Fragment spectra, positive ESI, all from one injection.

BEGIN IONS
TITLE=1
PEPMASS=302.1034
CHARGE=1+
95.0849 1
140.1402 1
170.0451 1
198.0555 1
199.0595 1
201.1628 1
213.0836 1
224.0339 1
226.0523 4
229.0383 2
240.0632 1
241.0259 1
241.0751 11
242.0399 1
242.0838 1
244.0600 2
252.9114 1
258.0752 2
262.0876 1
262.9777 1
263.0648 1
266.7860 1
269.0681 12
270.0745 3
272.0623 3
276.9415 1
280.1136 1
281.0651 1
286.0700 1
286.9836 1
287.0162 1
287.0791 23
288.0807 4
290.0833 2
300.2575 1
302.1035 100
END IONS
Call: Likely formula C16H15NO5 ([M+H]+, ion C16H16NO5+). (p = 0.96). Observed at 4.4 min.
Peak assignments: 198.0555: C12H8NO2+ | 226.0523: C13H8NO3+ (C3H8O2 lost) | 242.0838: C14H12NO3+ (C2H4O2 lost) | 244.0600: C13H10NO4+ (C3H6O lost) | 258.0752: C14H12NO4+ (C2H4O lost) | 270.0745: C15H12NO4+ (CH4O lost) | 286.0700: C15H12NO5+ (CH4 lost) | 302.1035: precursor
Possible structures for C16H15NO5 [M+H]+ (probability): Citpressine I, COc1cc(O)c2c(=O)c3ccc(O)c(OC)c3n(C)c2c1 15% | grandisine I, COc1cc(O)c2c(=O)c3ccc(OC)c(O)c3n(C)c2c1 5% | other 80%

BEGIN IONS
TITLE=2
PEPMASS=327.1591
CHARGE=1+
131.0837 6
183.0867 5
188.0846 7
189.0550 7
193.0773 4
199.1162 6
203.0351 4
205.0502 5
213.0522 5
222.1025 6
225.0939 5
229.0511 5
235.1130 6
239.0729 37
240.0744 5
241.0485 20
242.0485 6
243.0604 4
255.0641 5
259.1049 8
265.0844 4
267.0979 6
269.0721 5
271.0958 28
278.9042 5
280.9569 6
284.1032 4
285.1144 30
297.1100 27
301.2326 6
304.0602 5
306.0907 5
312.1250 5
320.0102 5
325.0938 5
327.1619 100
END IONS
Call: The ion is C20H23O4+. (p = 0.94). Observed at 4.3 min.
Peak assignments: 189.0550: C11H9O3+ | 203.0351: C11H7O4+ | 205.0502: C11H9O4+ | 229.0511: C13H9O4+ (C7H14 lost) | 235.1130: C17H15O+ (C3H8O3 lost) | 239.0729: C15H11O3+ (C5H12O lost) | 241.0485: C14H9O4+ (C6H14 lost) | 255.0641: C15H11O4+ (C5H12 lost) | 265.0844: C17H13O3+ (C3H10O lost) | 271.0958: C16H15O4+ (C4H8 lost) | 285.1144: C17H17O4+ (C3H6 lost) | 327.1619: precursor
Possible structures for C20H22O4 [M+H]+ (probability): Dehydrodieugenol, C=CCc1cc(OC)c(O)c(-c2cc(CC=C)cc(OC)c2O)c1 4% | Pulverochromenol, CC(C)=CCc1c2c(cc3c(=O)cc(CO)oc13)C=CC(C)(C)O2 4% | COc1cc(C=Cc2cc(O)c(CC=C(C)C)c(O)c2)ccc1O 3% | other 89%

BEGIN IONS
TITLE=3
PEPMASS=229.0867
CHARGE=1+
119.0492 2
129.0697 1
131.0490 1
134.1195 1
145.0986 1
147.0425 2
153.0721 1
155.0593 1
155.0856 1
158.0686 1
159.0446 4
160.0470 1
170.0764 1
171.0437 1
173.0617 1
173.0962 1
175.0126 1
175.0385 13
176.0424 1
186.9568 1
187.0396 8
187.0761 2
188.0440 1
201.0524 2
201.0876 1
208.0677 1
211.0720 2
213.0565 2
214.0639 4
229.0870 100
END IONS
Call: The ion is C14H13O3+. (p = 1.00). Observed at 3.7 min.
Peak assignments: 119.0492: C8H7O+ | 129.0697: C10H9+ | 131.0490: C9H7O+ (C5H6O2 lost) | 155.0856: C12H11+ (C2H2O3 lost) | 159.0446: C10H7O2+ (C4H6O lost) | 171.0437: C11H7O2+ (C3H6O lost) | 173.0962: C12H13O+ (C2O2 lost) | 175.0385: C10H7O3+ (C4H6 lost) | 187.0396: C11H7O3+ (C3H6 lost) | 187.0761: C12H11O2+ (C2H2O lost) | 213.0565: C13H9O3+ (CH4 lost) | 229.0870: precursor

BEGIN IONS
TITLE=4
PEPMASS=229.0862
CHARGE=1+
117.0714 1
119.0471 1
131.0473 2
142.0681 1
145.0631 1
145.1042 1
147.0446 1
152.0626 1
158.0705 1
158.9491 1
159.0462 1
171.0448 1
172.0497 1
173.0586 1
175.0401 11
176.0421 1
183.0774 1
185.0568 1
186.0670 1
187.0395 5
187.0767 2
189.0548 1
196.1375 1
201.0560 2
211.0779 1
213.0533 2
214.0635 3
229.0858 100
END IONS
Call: The ion is C14H13O3+. (p = 1.00). Observed at 4.2 min.
Peak assignments: 117.0714: C9H9+ | 147.0446: C9H7O2+ (C5H6O lost) | 171.0448: C11H7O2+ (C3H6O lost) | 175.0401: C10H7O3+ (C4H6 lost) | 187.0395: C11H7O3+ (C3H6 lost) | 187.0767: C12H11O2+ (C2H2O lost) | 189.0548: C11H9O3+ (C3H4 lost) | 201.0560: C12H9O3+ (C2H4 lost) | 213.0533: C13H9O3+ (CH4 lost) | 229.0858: precursor

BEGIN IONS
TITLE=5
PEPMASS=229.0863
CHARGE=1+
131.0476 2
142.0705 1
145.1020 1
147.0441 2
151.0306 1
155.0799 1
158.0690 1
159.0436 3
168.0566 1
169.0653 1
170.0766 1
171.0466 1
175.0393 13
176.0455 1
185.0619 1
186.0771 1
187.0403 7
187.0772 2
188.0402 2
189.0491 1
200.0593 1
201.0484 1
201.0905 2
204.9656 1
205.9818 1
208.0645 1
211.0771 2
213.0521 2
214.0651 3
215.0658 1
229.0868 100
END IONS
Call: Likely formula C14H12O3 ([M+H]+, ion C14H13O3+). (p = 0.95). Observed at 3.2 min.
Peak assignments: 145.1020: C11H13+ (C3O3 lost) | 147.0441: C9H7O2+ (C5H6O lost) | 159.0436: C10H7O2+ (C4H6O lost) | 169.0653: C12H9O+ (C2H4O2 lost) | 175.0393: C10H7O3+ (C4H6 lost) | 187.0403: C11H7O3+ (C3H6 lost) | 187.0772: C12H11O2+ (C2H2O lost) | 201.0905: C13H13O2+ (CO lost) | 211.0771: C14H11O2+ (H2O lost) | 229.0868: precursor
Possible structures for C14H12O3 [M+H]+ (probability): Seselin, CC1(C)C=Cc2c(ccc3ccc(=O)oc23)O1 19% | Xanthyletin, CC1(C)C=Cc2cc3ccc(=O)oc3cc2O1 11% | other 70%

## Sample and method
Sample origin: Citrus sinensis
Acquired on: maXis 4G
Preparation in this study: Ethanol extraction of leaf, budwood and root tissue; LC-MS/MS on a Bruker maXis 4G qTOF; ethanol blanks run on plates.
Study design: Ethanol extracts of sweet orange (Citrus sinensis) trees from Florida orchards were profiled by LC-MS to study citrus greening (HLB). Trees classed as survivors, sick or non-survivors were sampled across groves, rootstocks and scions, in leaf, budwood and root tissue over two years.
Setting: orchard grove
Extract: ethanol
Genotype: rootstock Sour Orange
Strain: Parson Brown scion
Health: Sick
Material: Budwood
Disease rating: 4
Project: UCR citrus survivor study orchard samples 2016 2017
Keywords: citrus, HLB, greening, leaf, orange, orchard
